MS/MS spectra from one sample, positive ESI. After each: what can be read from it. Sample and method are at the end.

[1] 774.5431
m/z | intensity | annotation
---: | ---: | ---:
634.5252 | 8 | 
630.5464 | 8 | 
390.2718 | 12 | 
386.2747 | 28 | 
385.2740 | 100 | C25H37O3+
185.0781 | 8 | 
184.0747 | 63 | 
171.1158 | 11 | C13H15+
164.0079 | 8 | 
133.0993 | 10 | 
121.1053 | 13 | 
105.0690 | 9 | C8H9+
95.0857 | 9 | C7H11+
93.0701 | 16 | C7H9+
-> Composition C45H77NO7P+; not identified further. Likely class: Glycerophospholipids. Estimated probability 1.00. RT = 10.0 min

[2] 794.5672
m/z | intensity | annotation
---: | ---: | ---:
738.5310 | 7 | 
655.5474 | 11 | 
654.5687 | 6 | 
653.5371 | 8 | 
652.5569 | 14 | 
651.5284 | 32 | 
252.1791 | 7 | C11H26NO5+
186.0803 | 7 | 
185.0805 | 6 | C9H13O4+
184.0724 | 100 | 
164.0110 | 9 | C4H7NO4P+
131.0828 | 11 | 
117.0689 | 7 | C9H9+
81.0707 | 6 | 
-> Composition C45H81NO8P+; not identified further. Likely class: Glycerophospholipids. Estimated probability 0.98. RT = 10.3 min

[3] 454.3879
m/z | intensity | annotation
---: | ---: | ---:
454.3864 | 26 | precursor
395.3261 | 8 | 
293.2801 | 7 | 
255.1697 | 6 | 
191.1623 | 6 | 
144.1019 | 18 | C7H14NO2+
121.1012 | 7 | C9H13+
109.1010 | 5 | C8H13+
107.0860 | 11 | C8H11+
97.0644 | 7 | C6H9O+
93.0697 | 9 | C7H9+
91.0556 | 6 | 
86.0322 | 7 | 
85.0273 | 100 | C4H5O2+
-> Composition C27H52NO4+; not identified further. Likely class: Fatty Acyls. Estimated probability 1.00. RT = 9.2 min

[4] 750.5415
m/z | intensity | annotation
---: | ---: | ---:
610.5102 | 8 | 
609.5218 | 5 | C41H69O3+ (C2H8NO4P lost)
390.2751 | 8 | C20H41NO4P+
388.2900 | 14 | 
387.2829 | 21 | 
362.2644 | 5 | 
361.2733 | 18 | C23H37O3+
311.3118 | 7 | 
279.2661 | 8 | C19H35O+
205.1877 | 5 | 
185.0748 | 5 | 
184.0731 | 100 | 
149.1296 | 5 | 
97.1013 | 8 | C7H13+
-> Composition C43H77NO7P+; not identified further. Likely class: Glycerophospholipids. Estimated probability 0.97. RT = 9.0 min

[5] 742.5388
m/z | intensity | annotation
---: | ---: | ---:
603.5148 | 12 | 
603.4177 | 4 | 
601.5210 | 7 | 
599.5037 | 17 | C39H67O4+ (C2H10NO4P lost)
263.2282 | 5 | 
251.9804 | 5 | 
185.0705 | 7 | 
184.0728 | 100 | 
149.1348 | 8 | 
147.1201 | 5 | 
137.1280 | 5 | 
109.1025 | 5 | 
-> Composition C41H77NO8P+; not identified further. Likely class: Glycerophospholipids. Estimated probability 0.98. RT = 9.1 min

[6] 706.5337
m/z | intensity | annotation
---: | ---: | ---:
607.3794 | 4 | 
607.2308 | 4 | 
185.0729 | 11 | 
184.0711 | 100 | 
184.0379 | 12 | C11H6NO2+
86.1053 | 4 | 
-> Fragments are those of a phosphatidylcholine. Mass fits PC 30:0, C38H76NO8P, as [M+H]+. RT = 10.1 min

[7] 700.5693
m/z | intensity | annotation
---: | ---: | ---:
683.5683 | 3 | 
682.5575 | 7 | C40H76NO7+ (H2O lost)
521.5125 | 5 | 
520.5090 | 8 | C34H66NO2+ (C6H12O6 lost)
490.5025 | 3 | 
337.2733 | 2 | 
283.2936 | 2 | 
282.2770 | 14 | C18H36NO+
265.2693 | 17 | 
264.2678 | 100 | C18H34N+
256.2633 | 3 | 
253.2701 | 2 | 
252.2689 | 12 | C17H34N+
184.0766 | 6 | 
-> Head-group and chain ions give hexosylceramide: HexCer 18:1;O2/16:0, C40H77NO8, [M+H]+. Double-bond positions are not determined. RT = 10.6 min

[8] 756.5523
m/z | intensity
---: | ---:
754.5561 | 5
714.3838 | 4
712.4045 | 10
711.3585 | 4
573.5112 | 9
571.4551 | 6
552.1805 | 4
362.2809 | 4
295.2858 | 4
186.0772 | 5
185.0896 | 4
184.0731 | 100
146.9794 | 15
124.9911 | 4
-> [M+H]+ of PC 34:3, C42H78NO8P. Estimated probability 1.00. RT = 10.5 min

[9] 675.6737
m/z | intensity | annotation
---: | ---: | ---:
339.3453 | 23 | 
338.3416 | 100 | C22H44NO+
322.3188 | 7 | 
321.3152 | 30 | C22H41O+
304.3086 | 4 | 
303.3048 | 21 | C22H39+
240.2338 | 4 | 
198.1859 | 5 | 
184.1680 | 4 | C11H22NO+
170.1551 | 5 | 
149.1322 | 6 | C11H17+
135.1161 | 6 | C10H15+
128.1065 | 5 | C7H14NO+
97.1011 | 6 | C7H13+
-> Composition C44H87N2O2+; not identified further. Likely class: Fatty Acyls. Estimated probability 1.00. RT = 9.7 min

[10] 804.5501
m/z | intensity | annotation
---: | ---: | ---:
804.5505 | 15 | precursor
746.4791 | 5 | 
745.4815 | 11 | C43H70O8P+ (C3H9N lost)
623.4955 | 5 | 
622.4899 | 9 | 
621.4819 | 21 | 
599.5015 | 2 | 
185.0766 | 3 | 
184.0731 | 100 | 
146.9812 | 29 | 
86.0951 | 3 | 
-> [M+H]+ of PC 38:7, C46H78NO8P. Estimated probability 0.94. RT = 8.8 min

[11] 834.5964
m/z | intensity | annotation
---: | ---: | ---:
834.5933 | 3 | precursor
832.5944 | 3 | 
773.5190 | 2 | 
651.5424 | 10 | C40H76O4P+ (C8H9NO4 lost)
651.4221 | 2 | 
647.5009 | 2 | 
551.5101 | 2 | 
385.2656 | 3 | 
341.3065 | 5 | 
284.9981 | 3 | 
283.9961 | 10 | C10H7NO7P+
268.0048 | 3 | 
185.0787 | 11 | 
184.0720 | 100 | 
-> phosphatidylcholine; PC 40:6; C48H84NO8P; [M+H]+. RT = 9.6 min

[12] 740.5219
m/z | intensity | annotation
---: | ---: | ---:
601.5106 | 27 | 
600.5046 | 32 | 
599.4979 | 100 | C39H67O4+ (C2H8NO4P lost)
598.5012 | 9 | 
330.2764 | 10 | C22H36NO+
314.2697 | 12 | C18H36NO3+
313.2751 | 48 | C22H35N+•
203.1804 | 19 | 
186.0795 | 9 | 
184.0714 | 63 | 
175.1146 | 9 | 
143.0845 | 9 | C11H11+
119.0836 | 8 | 
95.0820 | 9 | 
-> Composition C41H75NO8P+; not identified further. Likely class: Glycerophospholipids. Estimated probability 1.00. RT = 9.5 min

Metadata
Species: Mus musculus
Instrument: maXis
Run details: treatment: vehicle gavage; material: esophagus; health: healthy; extract: methanol-water (7:3); method: C18 reverse phase, ESI positive, maXis Impact HD; background: antibiotic treated (ampicillin, vancomycin, neomycin, metronidazole)
Study: Antibiotic Mice All Tissue
Repository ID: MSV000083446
